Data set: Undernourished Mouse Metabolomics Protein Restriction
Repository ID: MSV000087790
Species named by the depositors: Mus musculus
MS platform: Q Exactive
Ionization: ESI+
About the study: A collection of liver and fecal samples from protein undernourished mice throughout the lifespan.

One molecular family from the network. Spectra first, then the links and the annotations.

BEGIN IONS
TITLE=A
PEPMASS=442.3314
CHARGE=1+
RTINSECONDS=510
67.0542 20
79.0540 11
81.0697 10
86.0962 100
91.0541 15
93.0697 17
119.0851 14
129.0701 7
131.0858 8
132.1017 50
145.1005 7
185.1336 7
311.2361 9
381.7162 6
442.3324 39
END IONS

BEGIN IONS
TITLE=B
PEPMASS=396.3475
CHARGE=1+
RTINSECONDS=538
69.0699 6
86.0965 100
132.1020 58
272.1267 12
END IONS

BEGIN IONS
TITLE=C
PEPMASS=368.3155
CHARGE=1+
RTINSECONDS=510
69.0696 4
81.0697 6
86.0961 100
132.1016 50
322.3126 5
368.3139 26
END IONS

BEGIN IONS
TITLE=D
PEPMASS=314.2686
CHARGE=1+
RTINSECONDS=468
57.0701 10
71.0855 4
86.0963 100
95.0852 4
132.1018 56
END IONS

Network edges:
C to B: +28.0320, +C2H4
D to B: +82.0789, +C6H10
D to A: +128.0628, +C10H8

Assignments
B: Marker ions: 86.0965 leucine/isoleucine immonium. Lipid FA 18:1 amide of leucine (C24H45NO3, [M+H]+), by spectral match.
C: Lipid FA 16:1 amide of leucine (C22H41NO3, [M+H]+); chains and positions are not fixed.
D: Main product ions: 132.1018 C6H14NO2+, 86.0963 C5H12N+. C18H36NO3+; most likely C18H35NO3 as [M+H]+. No structure assigned.
A: Marker ions: 86.0962 leucine/isoleucine immonium. Level 3: C28H43NO3 | [M+H]+ | FA 22:6 amide of leucine or isomer.
